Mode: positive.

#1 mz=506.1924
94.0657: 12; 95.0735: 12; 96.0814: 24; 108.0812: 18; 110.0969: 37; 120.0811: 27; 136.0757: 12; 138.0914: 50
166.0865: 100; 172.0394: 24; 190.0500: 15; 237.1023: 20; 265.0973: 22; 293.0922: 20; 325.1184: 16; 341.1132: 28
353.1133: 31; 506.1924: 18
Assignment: Likely formula C27H27N3O7 ([M+H]+, ion C27H28N3O7+). Estimated probability 0.77. CE 27.5.
Annotated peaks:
  94.0657 C6H8N+
  96.0814 C6H10N+
  108.0812 C7H10N+
  110.0969 C7H12N+
  120.0811 C8H10N+
  136.0757 C8H10NO+
  138.0914 C8H12NO+
  166.0865 C9H12NO2+
  172.0394 C10H6NO2+
  190.0500 C10H8NO3+
  237.1023 C15H13N2O+
  265.0973 C16H13N2O2+
  293.0922 C17H13N2O3+
  325.1184 C18H17N2O4+
  341.1132 C18H17N2O5+
  353.1133 C19H17N2O5+
  506.1924 C27H28N3O7+ precursor

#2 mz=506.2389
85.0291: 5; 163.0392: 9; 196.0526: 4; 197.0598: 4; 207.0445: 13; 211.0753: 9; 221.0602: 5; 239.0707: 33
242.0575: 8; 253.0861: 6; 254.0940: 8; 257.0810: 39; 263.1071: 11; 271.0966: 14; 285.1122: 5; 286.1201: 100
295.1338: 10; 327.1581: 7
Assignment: Likely formula C26H32O9 ([M+NH4]+, ion C26H36NO9+). Estimated probability 0.98. CE 27.5.
Annotated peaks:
  85.0291 C4H5O2+
  163.0392 C9H7O3+
  211.0753 C14H11O2+
  221.0602 C15H9O2+
  239.0707 C15H11O3+
  253.0861 C16H13O3+
  257.0810 C15H13O4+
  263.1071 C18H15O2+
  271.0966 C16H15O4+
  285.1122 C17H17O4+
  286.1201 C17H18O4+•
  295.1338 C19H19O3+

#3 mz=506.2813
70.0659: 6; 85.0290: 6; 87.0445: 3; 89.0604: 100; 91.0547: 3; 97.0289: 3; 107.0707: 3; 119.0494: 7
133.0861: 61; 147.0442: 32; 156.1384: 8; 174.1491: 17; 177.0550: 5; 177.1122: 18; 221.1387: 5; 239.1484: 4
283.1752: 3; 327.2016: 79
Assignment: Likely formula C20H40O13 ([M+NH4]+, ion C20H44NO13+). Estimated probability 0.93. CE 27.5.
Structure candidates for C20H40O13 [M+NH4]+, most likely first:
  OCCOCCOCCOCCOCCOCCOCCOC1OC(CO)C(O)C(O)C1O (in silico), p=20%
  none of these, p=80%
Annotated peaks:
  85.0290 C4H5O2+
  89.0604 C4H9O2+
  119.0494 C8H7O+
  133.0861 C6H13O3+
  147.0442 C9H7O2+
  156.1384 C9H18NO+
  174.1491 C9H20NO2+
  177.0550 C10H9O3+
  177.1122 C8H17O4+
  221.1387 C10H21O5+
  327.2016 C14H31O8+

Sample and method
Source given for the study: Perilla frutescens
Mass spectrometer: Q Exactive
Project: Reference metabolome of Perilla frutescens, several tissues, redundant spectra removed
